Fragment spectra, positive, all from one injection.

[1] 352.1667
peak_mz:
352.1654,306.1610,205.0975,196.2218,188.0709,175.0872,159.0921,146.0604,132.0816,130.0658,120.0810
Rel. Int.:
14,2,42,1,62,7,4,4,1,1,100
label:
C20H22N3O3+ precursor,C19H20N3O+ loss of CH2O2,C11H13N2O2+ (piece *NC(Cc1c[nH]c2ccccc12)C(=O)O),-,C11H10NO2+ (piece *C(Cc1c[nH]c2ccccc12)C(=O)O),C10H11N2O+ loss of C10H11NO2,C10H11N2+ tryptophan immonium,C9H8NO+,-,C9H8N+ indolylmethyl (quinolinium),C8H10N+ phenylalanine immonium
Annotation: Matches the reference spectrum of H-phe-trp-oh. Formula C20H21N3O3, ion [M+H]+, structure NC(Cc1ccccc1)C(=O)NC(Cc1c[nH]c2ccccc12)C(=O)O. Retention 280 s.

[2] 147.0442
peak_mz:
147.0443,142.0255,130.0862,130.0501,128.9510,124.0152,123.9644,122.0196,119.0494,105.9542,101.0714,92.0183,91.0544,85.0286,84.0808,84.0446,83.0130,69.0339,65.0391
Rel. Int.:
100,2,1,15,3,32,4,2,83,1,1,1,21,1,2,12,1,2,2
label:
C9H7O2+ precursor,-,-,-,-,-,-,-,C8H7O+ loss of CO,-,-,-,C7H7+ loss of C2O2,-,-,-,-,-,-
Annotation: The ion is C9H7O2+. Confidence 1.00. Retention 290 s.

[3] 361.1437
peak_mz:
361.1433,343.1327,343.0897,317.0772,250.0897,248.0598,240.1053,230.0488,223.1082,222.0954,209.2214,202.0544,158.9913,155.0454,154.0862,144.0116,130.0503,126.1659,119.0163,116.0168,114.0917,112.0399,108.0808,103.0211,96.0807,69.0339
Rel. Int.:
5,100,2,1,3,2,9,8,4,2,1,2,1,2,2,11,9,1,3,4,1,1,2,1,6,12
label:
C15H25N2O6S+ precursor,C15H23N2O5S+ loss of H2O,-,-,-,-,C12H18NO2S+ loss of C3H7NO4,C9H12NO4S+ loss of C6H13NO2,C11H15N2O3+ loss of C4H10O3S,-,-,-,-,-,-,C5H6NO2S+,C5H8NO3+,-,-,C4H6NOS+,-,-,-,-,C6H10N+,C4H5O+
Annotation: C15H25N2O6S+; most likely C15H24N2O6S as [M+H]+. No structure assigned. Likely class: Carboxylic acids and derivatives. Confidence 0.92. Retention 294 s.

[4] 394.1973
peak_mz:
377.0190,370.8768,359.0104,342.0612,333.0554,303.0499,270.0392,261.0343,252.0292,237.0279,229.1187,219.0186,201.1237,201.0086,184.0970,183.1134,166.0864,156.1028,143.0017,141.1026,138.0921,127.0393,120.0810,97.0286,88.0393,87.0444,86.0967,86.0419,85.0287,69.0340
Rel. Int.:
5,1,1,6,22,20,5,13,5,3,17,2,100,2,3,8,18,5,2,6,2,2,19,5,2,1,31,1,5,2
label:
-,-,-,-,-,-,-,-,-,-,C10H17N2O4+ loss of C9H11NO2,-,C9H17N2O3+ loss of C10H11NO3,-,-,C9H15N2O2+,C9H12NO2+,C8H14NO2+,-,C7H13N2O+,-,-,C8H10N+,C5H5O2+,-,-,C5H12N+,-,C4H5O2+,-
Annotation: C19H28N3O6+; most likely C19H27N3O6 as [M+H]+. No structure assigned. Likely class: Polypeptides. Confidence 0.96. Retention 299 s.
Structure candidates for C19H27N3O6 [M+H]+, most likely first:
- 0.52 Asp-Ile-Phe, CCC(C)C(NC(=O)C(N)CC(=O)O)C(=O)NC(Cc1ccccc1)C(=O)O
- 0.07 Asp-Leu-Phe, CC(C)CC(NC(=O)C(N)CC(=O)O)C(=O)NC(Cc1ccccc1)C(=O)O
- 0.41 none of these

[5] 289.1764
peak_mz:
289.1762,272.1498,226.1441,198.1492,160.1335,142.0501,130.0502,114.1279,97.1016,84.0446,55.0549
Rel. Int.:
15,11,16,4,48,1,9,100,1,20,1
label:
C13H25N2O5+ precursor,C13H22NO5+ loss of NH3,C12H20NO3+ loss of CH5NO2,C11H20NO2+ loss of C2H5NO3,C8H18NO2+ loss of C5H7NO3,C6H8NO3+ loss of C7H17NO2,C5H8NO3+ loss of C8H17NO2,C7H16N+ loss of C6H9NO5,-,C4H6NO+,-
Annotation: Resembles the [M+H]+ spectrum of gamma-Glutamylleucine (CC(C)CC(NC(=O)CCC(N)C(=O)O)C(=O)O, m/z 261.1445); the precursor differs by +C2H4. 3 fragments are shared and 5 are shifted. Formula C13H24N2O5, [M+H]+. Retention 309 s.

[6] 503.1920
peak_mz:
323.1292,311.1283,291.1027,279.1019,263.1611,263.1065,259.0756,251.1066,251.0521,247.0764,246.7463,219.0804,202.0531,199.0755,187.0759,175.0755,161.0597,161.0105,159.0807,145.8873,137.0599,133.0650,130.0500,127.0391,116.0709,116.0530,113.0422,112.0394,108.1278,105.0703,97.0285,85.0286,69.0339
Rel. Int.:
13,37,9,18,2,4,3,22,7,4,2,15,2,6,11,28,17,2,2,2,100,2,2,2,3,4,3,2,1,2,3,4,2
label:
C20H19O4+ loss of C6H12O6,C19H19O4+ loss of C7H12O6,C19H15O3+,C18H15O3+,-,C18H15O2+,-,C17H15O2+,-,-,-,C16H11O+,-,C13H11O2+,C12H11O2+,C11H11O2+,C10H9O2+,-,-,-,C8H9O2+,-,-,-,-,-,-,-,-,-,-,C4H5O2+,-
Annotation: The ion is C26H31O10+. Confidence 1.00. Retention 319 s.

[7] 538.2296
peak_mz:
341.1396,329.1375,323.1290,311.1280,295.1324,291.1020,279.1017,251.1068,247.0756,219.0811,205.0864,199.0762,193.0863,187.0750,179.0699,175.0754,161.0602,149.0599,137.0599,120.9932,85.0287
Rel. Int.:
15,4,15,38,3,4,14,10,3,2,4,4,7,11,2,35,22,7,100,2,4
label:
C20H21O5+ loss of C6H15NO6,-,-,C19H19O4+,-,C19H15O3+,C18H15O3+,C17H15O2+,C17H11O2+,C16H11O+,C12H13O3+,C13H11O2+,C11H13O3+,C12H11O2+,-,C11H11O2+,C10H9O2+,C9H9O2+,C8H9O2+,-,C4H5O2+
Annotation: [M+NH4]+ of Dehydrodiconiferyl alcohol 4-O-beta-D-glucopyranoside (C26H32O11); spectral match. C(=Cc1cc(OC)c2c(c1)C(CO)C(c1ccc(OC3OC(CO)C(O)C(O)C3O)c(OC)c1)O2)CO Regioisomers cannot be ruled out by MS2. Retention 321 s.

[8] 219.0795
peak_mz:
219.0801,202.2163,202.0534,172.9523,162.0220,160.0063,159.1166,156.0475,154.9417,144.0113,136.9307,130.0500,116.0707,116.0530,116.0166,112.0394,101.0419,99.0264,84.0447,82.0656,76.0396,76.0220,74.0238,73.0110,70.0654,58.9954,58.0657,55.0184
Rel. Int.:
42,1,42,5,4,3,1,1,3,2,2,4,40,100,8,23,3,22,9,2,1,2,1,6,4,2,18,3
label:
C8H15N2O3S+ precursor,-,C8H12NO3S+ loss of NH3,-,C5H8NO3S+ loss of C3H7N,-,-,-,-,-,-,-,C5H10NO2+ loss of C3H5NOS,C5H10NS+ loss of C3H5NO3,C4H6NOS+ loss of C4H9NO2,C5H6NO2+ loss of C3H9NOS,-,C5H7S+ loss of C3H8N2O3,C4H6NO+ loss of C4H9NO2S,-,-,-,-,C3H5S+ loss of C5H10N2O3,C4H8N+ loss of C4H7NO3S,-,C3H8N+ loss of C5H7NO3S,-
Annotation: C8H15N2O3S+; most likely C8H14N2O3S as [M+H]+. No structure assigned. Likely class: Carboxylic acids and derivatives. Confidence 0.99. Retention 352 s.
Structure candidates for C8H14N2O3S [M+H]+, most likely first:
- 0.11 CC1(C)NC(C(=O)NCC(=O)O)CS1 (in silico)
- 0.05 C=CCSCC(N)C(=O)NCC(=O)O (in silico)
- 0.84 none of these

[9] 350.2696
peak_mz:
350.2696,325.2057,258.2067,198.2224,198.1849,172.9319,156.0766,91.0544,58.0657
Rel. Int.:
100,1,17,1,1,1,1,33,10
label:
C21H36NO3+ precursor,-,C14H28NO3+ loss of C7H8,C13H28N+ loss of C8H8O3,-,-,-,C7H7+,C3H8N+
Annotation: C21H36NO3+; most likely C21H36NO3 as [M]+. No structure assigned. Confidence 0.83. Retention 360 s.
Structure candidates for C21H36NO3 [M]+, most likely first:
- 0.22 C[N+](C)(CCCCCCCCCCC(O)C(=O)O)Cc1ccccc1 (in silico)
- 0.78 none of these

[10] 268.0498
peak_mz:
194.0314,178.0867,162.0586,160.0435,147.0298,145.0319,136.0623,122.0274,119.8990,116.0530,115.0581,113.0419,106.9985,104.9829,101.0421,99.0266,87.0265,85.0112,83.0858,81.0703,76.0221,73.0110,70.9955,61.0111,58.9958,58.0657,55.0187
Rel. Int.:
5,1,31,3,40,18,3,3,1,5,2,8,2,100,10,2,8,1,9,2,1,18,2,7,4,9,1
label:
C6H12NO2S2+ loss of C3H6S,-,C6H12NO2S+ loss of C3H6S2,-,C6H11S2+ loss of C3H7NO2S,C6H9O2S+ loss of C3H9NS2,-,-,-,C5H10NS+ loss of C4H8O2S2,-,C6H9S+ loss of C3H9NO2S2,-,C3H5S2+ loss of C6H13NO2S,C5H9S+ loss of C4H9NO2S2,-,C4H7S+ loss of C5H11NO2S2,-,C6H11+ loss of C3H7NO2S3,-,-,C3H5S+ loss of C6H13NO2S2,-,C2H5S+,C2H3S+,C3H8N+,-
Annotation: C9H18NO2S3+; most likely C9H17NO2S3 as [M+H]+. No structure assigned. Confidence 0.93. Retention 363 s.
Structure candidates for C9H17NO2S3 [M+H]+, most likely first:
- 0.17 C=CCSSC(CC)SCC(N)C(=O)O (in silico)
- 0.83 none of these

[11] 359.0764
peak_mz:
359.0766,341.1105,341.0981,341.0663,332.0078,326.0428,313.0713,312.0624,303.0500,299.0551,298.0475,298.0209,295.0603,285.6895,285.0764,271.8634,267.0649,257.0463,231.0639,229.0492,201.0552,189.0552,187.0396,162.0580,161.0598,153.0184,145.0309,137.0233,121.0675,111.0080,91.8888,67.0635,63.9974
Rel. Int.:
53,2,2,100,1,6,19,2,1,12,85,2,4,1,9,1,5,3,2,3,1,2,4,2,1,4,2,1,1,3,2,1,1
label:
C18H15O8+ precursor,-,-,C18H13O7+ loss of H2O,-,-,C17H13O6+ loss of CH2O2,-,-,C16H11O6+ loss of C2H4O2,C16H10O6+•,-,C17H11O5+ loss of CH2O2 + H2O,-,C16H13O5+ loss of C2H2O3,-,C16H11O4+ loss of C2H4O4,-,-,-,-,-,C11H7O3+ loss of C7H8O5,-,-,-,-,-,-,-,-,-,-
Annotation: C18H15O8+; most likely C18H14O8 as [M+H]+. No structure assigned. Confidence 0.93. Retention 370 s.

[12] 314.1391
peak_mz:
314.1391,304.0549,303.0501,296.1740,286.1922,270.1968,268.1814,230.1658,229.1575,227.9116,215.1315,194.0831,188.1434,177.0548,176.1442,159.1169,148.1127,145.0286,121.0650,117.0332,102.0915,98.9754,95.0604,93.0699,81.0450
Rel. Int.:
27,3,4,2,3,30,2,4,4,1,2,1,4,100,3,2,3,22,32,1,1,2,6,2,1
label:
C18H20NO4+ precursor,-,-,-,-,-,-,-,-,-,-,-,-,C10H9O3+ loss of C8H11NO,-,-,-,C9H5O2+ loss of C9H15NO2,C8H9O+ loss of C10H11NO3,-,-,-,-,-,-
Annotation: The ion is C18H20NO4+. Likely class: Phenols. Confidence 1.00. Retention 385 s.

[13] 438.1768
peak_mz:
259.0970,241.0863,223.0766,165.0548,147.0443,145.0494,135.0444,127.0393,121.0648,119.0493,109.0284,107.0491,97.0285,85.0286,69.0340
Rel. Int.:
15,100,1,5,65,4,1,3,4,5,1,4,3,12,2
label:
C15H15O4+ loss of C6H13NO5,C15H13O3+ loss of C6H15NO6,C15H11O2+,C9H9O3+,C9H7O2+,C6H9O4+,-,C6H7O3+,-,C8H7O+,-,-,C5H5O2+,C4H5O2+,C4H5O+
Annotation: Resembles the [M+NH4]+ spectrum of 2-Hydroxy-4-(2-hydroxyethyl)phenyl-beta-D-glucopyranoside (OCCc1ccc(OC2OC(CO)C(O)C(O)C2O)c(O)c1, m/z 334.1496); the precursor differs by +C7H4O. (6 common, 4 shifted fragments) Formula C21H24O9, [M+NH4]+. Treat the relationship as a lead only. Retention 398 s.

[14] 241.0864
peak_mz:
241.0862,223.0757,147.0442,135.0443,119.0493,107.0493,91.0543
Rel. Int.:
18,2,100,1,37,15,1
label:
C15H13O3+ precursor,-,C9H7O2+ loss of C6H6O,-,C8H7O+ loss of C7H6O2,C7H7O+ loss of C8H6O2,-
Annotation: The ion is C15H13O3+. Confidence 1.00. Retention 398 s.

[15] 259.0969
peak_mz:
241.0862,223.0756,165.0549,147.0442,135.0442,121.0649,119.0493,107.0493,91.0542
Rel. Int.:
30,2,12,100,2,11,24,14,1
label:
C15H13O3+ loss of H2O,-,C9H9O3+ loss of C6H6O,C9H7O2+ loss of C6H8O2,-,C8H9O+ loss of C7H6O3,C8H7O+ loss of C7H8O3,C7H7O+ loss of C8H8O3,-
Annotation: The ion is C15H15O4+. Confidence 1.00. Retention 399 s.

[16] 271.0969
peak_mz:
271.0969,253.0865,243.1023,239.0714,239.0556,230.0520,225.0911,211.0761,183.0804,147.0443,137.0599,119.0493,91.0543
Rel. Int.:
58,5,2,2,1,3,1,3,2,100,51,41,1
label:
C16H15O4+ precursor,C16H13O3+ loss of H2O,-,-,-,-,-,-,-,C9H7O2+ loss of C7H8O2,C8H9O2+ loss of C8H6O2,C8H7O+ loss of C8H8O3,-
Annotation: The ion is C16H15O4+. Confidence 1.00. Retention 402 s.

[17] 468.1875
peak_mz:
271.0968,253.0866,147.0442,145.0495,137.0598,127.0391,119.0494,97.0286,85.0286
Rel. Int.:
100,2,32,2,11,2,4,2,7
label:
C16H15O4+ loss of C6H15NO6,-,C9H7O2+,-,C8H9O2+,-,C8H7O+,-,C4H5O2+
Annotation: C22H30NO10+; most likely C22H26O10 as [M+NH4]+. No structure assigned. Confidence 0.96. Retention 402 s.
Structure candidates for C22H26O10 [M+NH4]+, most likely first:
- 0.10 COc1cc(CCc2cccc(O)c2C(=O)O)ccc1OC1OC(CO)C(O)C(O)C1O (in silico)
- 0.07 COc1cc(CCc2cccc(OC3OC(CO)C(O)C(O)C3O)c2C(=O)O)ccc1O (in silico)
- 0.83 none of these

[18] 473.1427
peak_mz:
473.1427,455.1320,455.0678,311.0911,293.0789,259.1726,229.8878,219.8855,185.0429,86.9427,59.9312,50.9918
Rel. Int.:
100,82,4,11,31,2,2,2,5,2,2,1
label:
C22H26NaO10+ precursor,C22H24NaO9+ loss of H2O,-,C18H15O5+ loss of C4H11NaO5,C16H14NaO4+ loss of C6H12O6,-,-,-,C6H10NaO5+,-,-,-
Annotation: C22H26NaO10+; most likely C22H26O10 as [M+Na]+. No structure assigned. Confidence 0.98. Retention 403 s.

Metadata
MS platform: Q Exactive
Study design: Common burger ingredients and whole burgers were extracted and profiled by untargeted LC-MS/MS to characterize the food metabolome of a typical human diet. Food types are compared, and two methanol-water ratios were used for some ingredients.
Material: Onions
Extract: methanol-water 1:1
Method: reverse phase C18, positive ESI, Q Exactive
Dataset: Burger ingredients common human diet
